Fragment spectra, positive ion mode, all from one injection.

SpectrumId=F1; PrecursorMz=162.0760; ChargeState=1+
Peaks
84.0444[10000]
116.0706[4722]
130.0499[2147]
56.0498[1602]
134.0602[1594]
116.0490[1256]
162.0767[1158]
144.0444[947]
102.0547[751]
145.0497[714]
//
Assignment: C6H11NO4, [M+H]+: Glutamic acid gamma methyl ester or an isomer (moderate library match). COC(=O)CCC(N)C(=O)O. tR 208 s.
Peaks:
  56.0498 C3H6N+
  84.0444 C4H6NO+ loss of C2H6O3
  102.0547 C4H8NO2+ loss of C2H4O2
  116.0706 C5H10NO2+ loss of CH2O2
  130.0499 C5H8NO3+ loss of CH4O
  145.0497 C6H9O4+ loss of NH3
  162.0767 C6H12NO4+ precursor

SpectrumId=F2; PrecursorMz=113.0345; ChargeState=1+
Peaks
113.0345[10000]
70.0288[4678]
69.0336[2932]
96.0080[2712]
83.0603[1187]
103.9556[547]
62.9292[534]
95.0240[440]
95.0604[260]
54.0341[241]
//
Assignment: Likely formula C4H4N2O2 ([M+H]+, ion C4H5N2O2+). tR 209 s.
Peaks:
  54.0341 C3H4N+ loss of CHNO2
  70.0288 C3H4NO+ loss of HNCO
  95.0240 C4H3N2O+ loss of H2O
  96.0080 C4H2NO2+ loss of NH3
  113.0345 C4H5N2O2+ precursor
Candidates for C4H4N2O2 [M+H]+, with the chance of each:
  Uracil, O=c1cc[nH]c(=O)[nH]1: 0.48
  other: 0.52

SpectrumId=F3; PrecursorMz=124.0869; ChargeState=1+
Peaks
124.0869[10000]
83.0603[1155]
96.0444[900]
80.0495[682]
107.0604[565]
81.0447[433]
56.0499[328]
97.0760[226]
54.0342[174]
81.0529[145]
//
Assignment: Composition C6H10N3+; not identified further. tR 212 s.
Peaks:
  54.0342 C3H4N+ loss of C3H6N2
  56.0499 C3H6N+ loss of C3H4N2
  80.0495 C5H6N+ loss of CH4N2
  81.0447 C4H5N2+ loss of C2H5N
  83.0603 C4H7N2+ loss of C2H3N
  97.0760 C5H9N2+ loss of HCN
  107.0604 C6H7N2+ loss of NH3
  124.0869 C6H10N3+ precursor

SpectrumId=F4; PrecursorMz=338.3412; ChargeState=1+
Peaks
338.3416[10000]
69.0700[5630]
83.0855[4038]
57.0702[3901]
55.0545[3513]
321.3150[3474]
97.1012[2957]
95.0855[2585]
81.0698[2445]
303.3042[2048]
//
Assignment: FA 22:1 amide, C22H43NO, [M+H]+ (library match). The chain is known only by its carbons and double bonds. Belongs to fatty acid amide. tR 212 s.
Peaks:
  55.0545 C4H7+
  57.0702 C4H9+
  69.0700 C5H9+
  81.0698 C6H9+
  83.0855 C6H11+
  95.0855 C7H11+
  97.1012 C7H13+
  303.3042 C22H39+ loss of H2O + NH3
  321.3150 C22H41O+ loss of NH3
  338.3416 C22H44NO+ precursor

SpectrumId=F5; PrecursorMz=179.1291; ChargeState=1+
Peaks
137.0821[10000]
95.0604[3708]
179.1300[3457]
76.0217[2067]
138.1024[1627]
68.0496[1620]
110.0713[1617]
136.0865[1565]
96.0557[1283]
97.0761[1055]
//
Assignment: Composition C9H15N4+; not identified further. tR 221 s.
Peaks:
  68.0496 C4H6N+
  95.0604 C5H7N2+ loss of C4H8N2
  96.0557 C4H6N3+ loss of C5H9N
  97.0761 C5H9N2+ loss of C4H6N2
  110.0713 C5H8N3+ loss of C4H7N
  136.0865 C7H10N3+ loss of C2H5N
  137.0821 C6H9N4+ loss of C3H6
  138.1024 C7H12N3+ loss of C2H3N
  179.1300 C9H15N4+ precursor

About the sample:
Acquired on: Q Exactive
Method: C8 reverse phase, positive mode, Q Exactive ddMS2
Run type: blank
Project: Mice GIMap Small-Intestine Positive
